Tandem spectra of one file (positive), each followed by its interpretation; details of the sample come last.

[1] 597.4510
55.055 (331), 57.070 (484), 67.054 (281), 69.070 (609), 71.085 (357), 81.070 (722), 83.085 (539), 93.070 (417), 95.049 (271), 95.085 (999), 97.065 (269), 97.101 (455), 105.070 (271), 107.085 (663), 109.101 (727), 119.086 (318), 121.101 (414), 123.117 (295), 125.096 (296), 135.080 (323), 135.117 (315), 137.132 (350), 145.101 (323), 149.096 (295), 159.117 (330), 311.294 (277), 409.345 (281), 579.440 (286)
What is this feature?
Best ion formula, uncertain: C38H61O5+. This ion alone may not settle the call. Observed at 509 s.
Peak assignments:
  55.055 C4H7+
  57.070 C4H9+
  67.054 C5H7+
  69.070 C5H9+
  71.085 C5H11+
  81.070 C6H9+
  83.085 C6H11+
  93.070 C7H9+
  95.049 C6H7O+
  95.085 C7H11+
  97.065 C6H9O+
  97.101 C7H13+
  105.070 C8H9+
  107.085 C8H11+
  109.101 C8H13+
  119.086 C9H11+
  123.117 C9H15+
  135.080 C9H11O+
  135.117 C10H15+
  137.132 C10H17+
  145.101 C11H13+
  149.096 C10H13O+
  159.117 C12H15+
  311.294 C20H39O2+
  409.345 C29H45O+
  579.440 C38H59O4+ (H2O lost)

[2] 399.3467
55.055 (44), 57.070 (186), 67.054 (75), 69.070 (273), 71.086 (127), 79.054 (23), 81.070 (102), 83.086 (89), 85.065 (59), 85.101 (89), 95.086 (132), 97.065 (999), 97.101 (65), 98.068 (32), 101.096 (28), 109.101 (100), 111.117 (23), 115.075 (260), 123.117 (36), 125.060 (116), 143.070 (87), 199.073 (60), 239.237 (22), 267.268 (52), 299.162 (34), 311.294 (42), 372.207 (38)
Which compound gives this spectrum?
C24H47O4+; most likely C24H46O4 as [M+H]+. No structure assigned. Observed at 513 s.
Peak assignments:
  55.055 C4H7+
  57.070 C4H9+
  67.054 C5H7+
  69.070 C5H9+
  71.086 C5H11+
  81.070 C6H9+
  83.086 C6H11+
  85.065 C5H9O+
  85.101 C6H13+
  95.086 C7H11+
  97.065 C6H9O+
  97.101 C7H13+
  109.101 C8H13+
  115.075 C6H11O2+
  125.060 C7H9O2+
  143.070 C7H11O3+
  267.268 C18H35O+
  311.294 C20H39O2+ (C4H8O2 lost)

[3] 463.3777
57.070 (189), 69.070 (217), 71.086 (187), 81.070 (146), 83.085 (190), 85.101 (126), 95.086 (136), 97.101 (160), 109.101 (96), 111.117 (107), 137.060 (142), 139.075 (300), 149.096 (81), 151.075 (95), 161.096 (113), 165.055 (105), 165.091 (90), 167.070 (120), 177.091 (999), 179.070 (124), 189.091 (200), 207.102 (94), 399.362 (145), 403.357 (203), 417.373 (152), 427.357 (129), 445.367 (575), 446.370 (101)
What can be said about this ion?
The ion is C29H51O4+. Observed at 521 s.
Peak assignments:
  57.070 C4H9+
  69.070 C5H9+
  71.086 C5H11+
  81.070 C6H9+
  83.085 C6H11+
  85.101 C6H13+
  95.086 C7H11+
  97.101 C7H13+
  109.101 C8H13+
  111.117 C8H15+
  137.060 C8H9O2+
  139.075 C8H11O2+
  149.096 C10H13O+
  151.075 C9H11O2+
  161.096 C11H13O+
  165.055 C9H9O3+
  165.091 C10H13O2+
  167.070 C9H11O3+
  177.091 C11H13O2+
  179.070 C10H11O3+
  189.091 C12H13O2+
  207.102 C12H15O3+
  399.362 C28H47O+ (CH2O2 + H2O lost)
  403.357 C27H47O2+ (C2H4O2 lost)
  417.373 C28H49O2+ (CH2O2 lost)
  427.357 C29H47O2+ (2 H2O lost)
  445.367 C29H49O3+ (H2O lost)

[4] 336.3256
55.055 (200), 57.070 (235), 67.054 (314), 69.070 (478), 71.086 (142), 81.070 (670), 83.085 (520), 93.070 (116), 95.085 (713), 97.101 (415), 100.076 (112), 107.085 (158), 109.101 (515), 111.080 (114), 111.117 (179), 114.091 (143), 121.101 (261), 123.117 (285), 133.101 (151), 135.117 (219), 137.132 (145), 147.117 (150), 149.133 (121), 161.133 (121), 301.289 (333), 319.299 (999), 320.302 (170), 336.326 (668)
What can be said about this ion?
C22H42NO+; most likely C22H41NO as [M+H]+. No structure assigned. Observed at 527 s.
Peak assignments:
  55.055 C4H7+
  57.070 C4H9+
  67.054 C5H7+
  69.070 C5H9+
  71.086 C5H11+
  81.070 C6H9+
  83.085 C6H11+
  93.070 C7H9+
  95.085 C7H11+
  97.101 C7H13+
  100.076 C5H10NO+
  107.085 C8H11+
  109.101 C8H13+
  111.080 C7H11O+
  111.117 C8H15+
  114.091 C6H12NO+
  123.117 C9H15+
  133.101 C10H13+
  135.117 C10H15+
  137.132 C10H17+
  147.117 C11H15+
  149.133 C11H17+
  161.133 C12H17+
  301.289 C22H37+ (H2O + NH3 lost)
  319.299 C22H39O+ (NH3 lost)
  336.326 C22H42NO+ precursor

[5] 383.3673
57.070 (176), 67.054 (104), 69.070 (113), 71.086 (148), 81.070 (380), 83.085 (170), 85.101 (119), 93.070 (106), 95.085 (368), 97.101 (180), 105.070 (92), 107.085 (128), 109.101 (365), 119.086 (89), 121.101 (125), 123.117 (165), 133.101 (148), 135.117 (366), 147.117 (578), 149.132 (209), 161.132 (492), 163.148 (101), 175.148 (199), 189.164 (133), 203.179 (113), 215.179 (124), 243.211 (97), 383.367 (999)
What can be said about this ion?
The ion is C28H47+. Observed at 531 s.
Structure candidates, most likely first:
  Campesterol, CC(C)C(C)CCC(C)C1CCC2C3CC=C4CC(O)CCC4(C)C3CCC12C as [M+H-H2O]+ 26%
  6alpha-hydroxycampestanol, CC(C)C(C)CCC(C)C1CCC2C3CC(O)C4CC(O)CCC4(C)C3CCC12C as [M+H-2H2O]+ 4%
  other 70%
Peak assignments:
  57.070 C4H9+
  67.054 C5H7+
  69.070 C5H9+
  71.086 C5H11+
  81.070 C6H9+
  83.085 C6H11+
  85.101 C6H13+
  93.070 C7H9+
  95.085 C7H11+
  97.101 C7H13+
  105.070 C8H9+
  107.085 C8H11+
  109.101 C8H13+
  119.086 C9H11+
  123.117 C9H15+
  133.101 C10H13+
  135.117 C10H15+
  147.117 C11H15+
  149.132 C11H17+
  161.132 C12H17+
  163.148 C12H19+
  175.148 C13H19+
  189.164 C14H21+
  203.179 C15H23+
  215.179 C16H23+
  243.211 C18H27+
  383.367 C28H47+ precursor

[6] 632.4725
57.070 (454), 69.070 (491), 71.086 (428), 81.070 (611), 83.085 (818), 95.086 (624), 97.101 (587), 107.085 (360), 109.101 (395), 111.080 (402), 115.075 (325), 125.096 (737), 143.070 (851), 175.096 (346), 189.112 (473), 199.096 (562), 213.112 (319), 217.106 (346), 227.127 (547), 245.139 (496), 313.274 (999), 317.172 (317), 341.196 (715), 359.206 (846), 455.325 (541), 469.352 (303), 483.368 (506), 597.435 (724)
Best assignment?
The ion is C34H66NO9+. Observed at 532 s.
Peak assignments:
  57.070 C4H9+
  69.070 C5H9+
  71.086 C5H11+
  81.070 C6H9+
  83.085 C6H11+
  95.086 C7H11+
  97.101 C7H13+
  107.085 C8H11+
  109.101 C8H13+
  111.080 C7H11O+
  115.075 C6H11O2+
  143.070 C7H11O3+
  175.096 C8H15O4+
  189.112 C9H17O4+
  199.096 C10H15O4+
  213.112 C11H17O4+
  217.106 C10H17O5+
  227.127 C12H19O4+
  245.139 C12H21O5+
  313.274 C19H37O3+
  341.196 C18H29O6+
  359.206 C18H31O7+
  455.325 C25H45NO6+•
  469.352 C27H49O6+
  483.368 C28H51O6+
  597.435 C34H61O8+ (H2O + NH3 lost)

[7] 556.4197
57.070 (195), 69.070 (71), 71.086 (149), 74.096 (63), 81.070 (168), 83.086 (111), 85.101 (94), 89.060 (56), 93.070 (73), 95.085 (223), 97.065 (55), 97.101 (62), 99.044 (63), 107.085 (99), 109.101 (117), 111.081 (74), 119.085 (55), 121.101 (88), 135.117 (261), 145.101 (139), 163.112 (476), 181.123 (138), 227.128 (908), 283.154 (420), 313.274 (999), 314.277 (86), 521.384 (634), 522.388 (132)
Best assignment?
C31H58NO7+; most likely C31H54O7 as [M+NH4]+. No structure assigned. Observed at 537 s.
Peak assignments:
  57.070 C4H9+
  69.070 C5H9+
  71.086 C5H11+
  81.070 C6H9+
  83.086 C6H11+
  85.101 C6H13+
  93.070 C7H9+
  95.085 C7H11+
  97.065 C6H9O+
  97.101 C7H13+
  99.044 C5H7O2+
  107.085 C8H11+
  109.101 C8H13+
  111.081 C7H11O+
  119.085 C9H11+
  135.117 C10H15+
  145.101 C11H13+
  163.112 C11H15O+
  181.123 C11H17O2+
  227.128 C12H19O4+
  283.154 C15H23O5+
  313.274 C19H37O3+
  521.384 C31H53O6+ (H2O + NH3 lost)

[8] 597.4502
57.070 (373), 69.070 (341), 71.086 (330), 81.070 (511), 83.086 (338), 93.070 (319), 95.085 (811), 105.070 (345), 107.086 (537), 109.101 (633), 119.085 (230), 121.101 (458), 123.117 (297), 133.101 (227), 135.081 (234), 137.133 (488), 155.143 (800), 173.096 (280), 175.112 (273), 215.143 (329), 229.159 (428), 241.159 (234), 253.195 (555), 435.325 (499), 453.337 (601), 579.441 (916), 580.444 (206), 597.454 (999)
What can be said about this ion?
The ion is C38H61O5+. Class: Prenol lipids. Observed at 546 s.
Peak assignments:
  57.070 C4H9+
  69.070 C5H9+
  71.086 C5H11+
  81.070 C6H9+
  83.086 C6H11+
  93.070 C7H9+
  95.085 C7H11+
  105.070 C8H9+
  107.086 C8H11+
  109.101 C8H13+
  119.085 C9H11+
  123.117 C9H15+
  133.101 C10H13+
  135.081 C9H11O+
  137.133 C10H17+
  155.143 C10H19O+
  173.096 C12H13O+
  175.112 C12H15O+
  215.143 C15H19O+
  229.159 C16H21O+
  241.159 C17H21O+
  253.195 C19H25+
  435.325 C30H43O2+
  453.337 C30H45O3+
  579.441 C38H59O4+ (H2O lost)
  597.454 C38H61O5+ precursor

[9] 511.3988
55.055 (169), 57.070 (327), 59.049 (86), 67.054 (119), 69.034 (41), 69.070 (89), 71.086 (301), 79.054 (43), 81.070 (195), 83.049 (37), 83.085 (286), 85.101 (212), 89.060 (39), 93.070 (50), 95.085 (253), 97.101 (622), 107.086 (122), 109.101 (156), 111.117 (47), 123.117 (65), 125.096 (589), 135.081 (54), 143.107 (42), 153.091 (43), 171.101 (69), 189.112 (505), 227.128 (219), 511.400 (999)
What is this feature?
Best ion formula, uncertain: C30H55O6+. Observed at 547 s.
Peak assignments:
  55.055 C4H7+
  57.070 C4H9+
  59.049 C3H7O+
  67.054 C5H7+
  69.034 C4H5O+
  69.070 C5H9+
  71.086 C5H11+
  79.054 C6H7+
  81.070 C6H9+
  83.049 C5H7O+
  83.085 C6H11+
  85.101 C6H13+
  93.070 C7H9+
  95.085 C7H11+
  97.101 C7H13+
  107.086 C8H11+
  109.101 C8H13+
  111.117 C8H15+
  123.117 C9H15+
  135.081 C9H11O+
  143.107 C8H15O2+
  153.091 C9H13O2+
  171.101 C9H15O3+
  189.112 C9H17O4+
  227.128 C12H19O4+
  511.400 C30H55O6+ precursor

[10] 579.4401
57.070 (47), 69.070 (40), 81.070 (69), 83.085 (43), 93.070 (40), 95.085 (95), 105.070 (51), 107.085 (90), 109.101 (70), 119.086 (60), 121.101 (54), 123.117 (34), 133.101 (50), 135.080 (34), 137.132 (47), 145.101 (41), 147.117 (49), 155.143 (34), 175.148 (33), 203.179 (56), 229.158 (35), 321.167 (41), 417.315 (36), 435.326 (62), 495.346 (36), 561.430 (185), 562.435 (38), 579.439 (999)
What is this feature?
The ion is C38H59O4+. Observed at 550 s.
Peak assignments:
  57.070 C4H9+
  69.070 C5H9+
  81.070 C6H9+
  83.085 C6H11+
  93.070 C7H9+
  95.085 C7H11+
  105.070 C8H9+
  107.085 C8H11+
  109.101 C8H13+
  119.086 C9H11+
  123.117 C9H15+
  133.101 C10H13+
  135.080 C9H11O+
  137.132 C10H17+
  145.101 C11H13+
  147.117 C11H15+
  155.143 C10H19O+
  175.148 C13H19+
  203.179 C15H23+
  229.158 C16H21O+
  417.315 C30H41O+
  435.326 C30H43O2+
  495.346 C32H47O4+ (C6H12 lost)
  561.430 C38H57O3+ (H2O lost)
  579.439 C38H59O4+ precursor

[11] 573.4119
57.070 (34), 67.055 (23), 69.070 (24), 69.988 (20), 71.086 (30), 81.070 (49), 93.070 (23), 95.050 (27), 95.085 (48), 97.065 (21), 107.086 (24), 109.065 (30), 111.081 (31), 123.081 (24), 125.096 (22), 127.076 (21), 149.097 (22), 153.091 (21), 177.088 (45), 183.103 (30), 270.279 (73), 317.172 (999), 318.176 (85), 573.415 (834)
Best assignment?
C33H58NaO6+; most likely C33H58O6 as [M+Na]+. No structure assigned. Observed at 553 s.
Peak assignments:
  81.070 C6H9+
  95.085 C7H11+
  177.088 C9H14NaO2+
  317.172 C17H26NaO4+
  573.415 C33H58NaO6+ precursor

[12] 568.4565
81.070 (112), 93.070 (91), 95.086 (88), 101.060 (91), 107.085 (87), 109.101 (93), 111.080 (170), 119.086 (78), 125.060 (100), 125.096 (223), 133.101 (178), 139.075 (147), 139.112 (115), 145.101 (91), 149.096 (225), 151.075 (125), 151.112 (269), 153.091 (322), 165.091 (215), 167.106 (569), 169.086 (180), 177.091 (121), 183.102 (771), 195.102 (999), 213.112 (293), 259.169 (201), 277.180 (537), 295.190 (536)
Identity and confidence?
C33H62NO6+; most likely C33H58O6 as [M+NH4]+. No structure assigned. Observed at 575 s.
Peak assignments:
  81.070 C6H9+
  93.070 C7H9+
  95.086 C7H11+
  101.060 C5H9O2+
  107.085 C8H11+
  109.101 C8H13+
  111.080 C7H11O+
  119.086 C9H11+
  125.060 C7H9O2+
  133.101 C10H13+
  139.075 C8H11O2+
  139.112 C9H15O+
  145.101 C11H13+
  149.096 C10H13O+
  151.075 C9H11O2+
  151.112 C10H15O+
  153.091 C9H13O2+
  165.091 C10H13O2+
  167.106 C10H15O2+
  169.086 C9H13O3+
  177.091 C11H13O2+
  183.102 C10H15O3+
  195.102 C11H15O3+
  213.112 C11H17O4+
  259.169 C17H23O2+
  277.180 C17H25O3+
  295.190 C17H27O4+

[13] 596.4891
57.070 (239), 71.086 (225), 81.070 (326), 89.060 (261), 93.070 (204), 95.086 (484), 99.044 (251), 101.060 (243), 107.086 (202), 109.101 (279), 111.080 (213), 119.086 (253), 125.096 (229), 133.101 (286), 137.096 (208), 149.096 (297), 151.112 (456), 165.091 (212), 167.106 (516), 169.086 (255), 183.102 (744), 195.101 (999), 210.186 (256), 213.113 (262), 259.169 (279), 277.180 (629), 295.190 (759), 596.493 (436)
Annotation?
The ion is C35H66NO6+. Observed at 576 s.
Peak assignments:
  57.070 C4H9+
  71.086 C5H11+
  81.070 C6H9+
  93.070 C7H9+
  95.086 C7H11+
  99.044 C5H7O2+
  101.060 C5H9O2+
  107.086 C8H11+
  109.101 C8H13+
  111.080 C7H11O+
  119.086 C9H11+
  133.101 C10H13+
  137.096 C9H13O+
  149.096 C10H13O+
  151.112 C10H15O+
  165.091 C10H13O2+
  167.106 C10H15O2+
  169.086 C9H13O3+
  183.102 C10H15O3+
  195.101 C11H15O3+
  210.186 C13H24NO+
  213.113 C11H17O4+
  259.169 C17H23O2+
  277.180 C17H25O3+
  295.190 C17H27O4+
  596.493 C35H66NO6+ precursor

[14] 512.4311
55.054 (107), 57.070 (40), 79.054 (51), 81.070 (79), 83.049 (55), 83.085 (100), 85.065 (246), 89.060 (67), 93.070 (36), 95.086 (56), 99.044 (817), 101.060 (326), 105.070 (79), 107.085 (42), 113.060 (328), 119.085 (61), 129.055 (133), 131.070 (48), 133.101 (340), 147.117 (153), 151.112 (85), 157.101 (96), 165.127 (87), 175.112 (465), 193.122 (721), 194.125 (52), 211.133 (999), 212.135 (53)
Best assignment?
Best ion formula, uncertain: C30H58NO5+. Observed at 583 s.
Peak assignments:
  55.054 C4H7+
  57.070 C4H9+
  79.054 C6H7+
  81.070 C6H9+
  83.049 C5H7O+
  83.085 C6H11+
  85.065 C5H9O+
  95.086 C7H11+
  99.044 C5H7O2+
  101.060 C5H9O2+
  105.070 C8H9+
  107.085 C8H11+
  113.060 C6H9O2+
  119.085 C9H11+
  129.055 C6H9O3+
  131.070 C6H11O3+
  133.101 C10H13+
  147.117 C11H15+
  151.112 C10H15O+
  157.101 C12H13+
  165.127 C11H17O+
  175.112 C12H15O+
  193.122 C12H17O2+
  211.133 C12H19O3+

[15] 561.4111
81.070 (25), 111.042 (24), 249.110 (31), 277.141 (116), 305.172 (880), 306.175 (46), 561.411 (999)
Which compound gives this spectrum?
C32H58NaO6+; most likely C32H58O6 as [M+Na]+. No structure assigned. Observed at 584 s.
Peak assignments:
  277.141 C14H22NaO4+
  305.172 C16H26NaO4+
  561.411 C32H58NaO6+ precursor

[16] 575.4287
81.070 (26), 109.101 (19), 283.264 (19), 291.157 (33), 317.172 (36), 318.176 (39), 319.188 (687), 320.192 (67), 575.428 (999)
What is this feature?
C33H60NaO6+; most likely C33H60O6 as [M+Na]+. No structure assigned. Observed at 585 s.
Peak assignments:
  291.157 C15H24NaO4+
  317.172 C17H26NaO4+
  319.188 C17H28NaO4+
  575.428 C33H60NaO6+ precursor

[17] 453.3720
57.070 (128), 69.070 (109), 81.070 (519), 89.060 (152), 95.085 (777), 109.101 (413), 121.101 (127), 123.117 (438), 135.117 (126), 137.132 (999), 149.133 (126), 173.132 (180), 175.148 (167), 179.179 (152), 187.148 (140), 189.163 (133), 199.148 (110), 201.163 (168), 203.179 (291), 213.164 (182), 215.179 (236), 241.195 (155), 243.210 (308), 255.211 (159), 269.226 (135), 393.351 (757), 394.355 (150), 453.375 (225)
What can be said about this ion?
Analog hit: Betulinic Acid | C=C(C)C1CCC2(C(=O)O)CCC3(C)C(CCC4C5(C)CCC(O)C(C)(C)C5CCC43C)C12 | [M+H-H2O]+ | delta +14.0157 | +CH2. 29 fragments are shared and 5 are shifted. That gives C31H49O2+. Most simply one more CH2 (methylated form or homolog), position undetermined. The formula is firmer than the structure. Observed at 591 s.
Peak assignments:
  57.070 C4H9+
  69.070 C5H9+
  81.070 C6H9+
  95.085 C7H11+
  109.101 C8H13+
  123.117 C9H15+
  135.117 C10H15+
  137.132 C10H17+
  149.133 C11H17+
  173.132 C13H17+
  175.148 C13H19+
  179.179 C13H23+
  187.148 C14H19+
  189.163 C14H21+
  199.148 C15H19+
  201.163 C15H21+
  203.179 C15H23+
  213.164 C16H21+
  215.179 C16H23+
  241.195 C18H25+
  243.210 C18H27+
  255.211 C19H27+
  269.226 C20H29+
  393.351 C29H45+ (C2H4O2 lost)
  453.375 C31H49O2+ precursor

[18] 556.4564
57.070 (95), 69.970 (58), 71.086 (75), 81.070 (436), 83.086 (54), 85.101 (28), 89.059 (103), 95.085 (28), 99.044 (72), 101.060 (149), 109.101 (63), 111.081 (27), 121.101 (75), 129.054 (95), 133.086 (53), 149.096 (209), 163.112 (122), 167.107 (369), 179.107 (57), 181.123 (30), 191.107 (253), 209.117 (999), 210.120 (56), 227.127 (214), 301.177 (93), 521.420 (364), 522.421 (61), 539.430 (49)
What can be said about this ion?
C32H62NO6+; most likely C32H58O6 as [M+NH4]+. No structure assigned. Observed at 592 s.
Peak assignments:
  57.070 C4H9+
  71.086 C5H11+
  81.070 C6H9+
  83.086 C6H11+
  99.044 C5H7O2+
  101.060 C5H9O2+
  109.101 C8H13+
  129.054 C6H9O3+
  149.096 C10H13O+
  163.112 C11H15O+
  167.107 C10H15O2+
  179.107 C11H15O2+
  191.107 C12H15O2+
  209.117 C12H17O3+
  227.127 C12H19O4+
  521.420 C32H57O5+ (H2O + NH3 lost)
  539.430 C32H59O6+ (NH3 lost)

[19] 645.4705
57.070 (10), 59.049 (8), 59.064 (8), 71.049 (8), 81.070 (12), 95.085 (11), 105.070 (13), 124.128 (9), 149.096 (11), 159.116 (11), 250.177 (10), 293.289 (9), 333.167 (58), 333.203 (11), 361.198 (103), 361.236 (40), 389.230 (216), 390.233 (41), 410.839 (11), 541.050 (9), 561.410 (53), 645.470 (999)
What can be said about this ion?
C37H66NaO7+; most likely C37H66O7 as [M+Na]+. No structure assigned. Observed at 596 s.
Peak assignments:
  57.070 C4H9+
  81.070 C6H9+
  95.085 C7H11+
  105.070 C8H9+
  149.096 C10H13O+
  159.116 C12H15+
  333.167 C17H26NaO5+
  333.203 C18H30NaO4+
  361.198 C19H30NaO5+
  361.236 C22H33O4+
  389.230 C21H34NaO5+
  561.410 C32H58NaO6+ (C5H8O lost)
  645.470 C37H66NaO7+ precursor

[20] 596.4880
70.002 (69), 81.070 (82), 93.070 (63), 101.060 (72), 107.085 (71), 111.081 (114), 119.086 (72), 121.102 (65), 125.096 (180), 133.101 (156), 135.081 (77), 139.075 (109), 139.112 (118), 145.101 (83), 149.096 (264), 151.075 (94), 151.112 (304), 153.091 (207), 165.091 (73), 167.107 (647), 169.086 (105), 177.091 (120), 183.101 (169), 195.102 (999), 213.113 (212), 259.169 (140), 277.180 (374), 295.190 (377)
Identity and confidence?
C35H66NO6+; most likely C35H62O6 as [M+NH4]+. No structure assigned. Observed at 602 s.
Peak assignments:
  81.070 C6H9+
  93.070 C7H9+
  101.060 C5H9O2+
  107.085 C8H11+
  111.081 C7H11O+
  119.086 C9H11+
  133.101 C10H13+
  135.081 C9H11O+
  139.075 C8H11O2+
  139.112 C9H15O+
  145.101 C11H13+
  149.096 C10H13O+
  151.075 C9H11O2+
  151.112 C10H15O+
  153.091 C9H13O2+
  165.091 C10H13O2+
  167.107 C10H15O2+
  169.086 C9H13O3+
  177.091 C11H13O2+
  183.101 C10H15O3+
  195.102 C11H15O3+
  213.113 C11H17O4+
  259.169 C17H23O2+
  277.180 C17H25O3+
  295.190 C17H27O4+

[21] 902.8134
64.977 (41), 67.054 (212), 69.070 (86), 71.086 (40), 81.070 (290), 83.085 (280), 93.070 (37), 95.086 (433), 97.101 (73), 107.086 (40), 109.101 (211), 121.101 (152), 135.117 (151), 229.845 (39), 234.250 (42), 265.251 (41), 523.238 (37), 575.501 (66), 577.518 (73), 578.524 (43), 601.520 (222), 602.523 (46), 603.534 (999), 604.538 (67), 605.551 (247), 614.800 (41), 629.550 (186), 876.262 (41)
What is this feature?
Lipid: TG 54:3 (C57H104O6, [M+NH4]+). Observed at 710 s.
Peak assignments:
  67.054 C5H7+
  69.070 C5H9+
  71.086 C5H11+
  81.070 C6H9+
  83.085 C6H11+
  95.086 C7H11+
  97.101 C7H13+
  107.086 C8H11+
  109.101 C8H13+
  135.117 C10H15+
  575.501 C37H67O4+
  577.518 C37H69O4+
  601.520 C39H69O4+
  603.534 C39H71O4+
  605.551 C39H73O4+
  629.550 C41H73O4+

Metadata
Instrument: Q Exactive
This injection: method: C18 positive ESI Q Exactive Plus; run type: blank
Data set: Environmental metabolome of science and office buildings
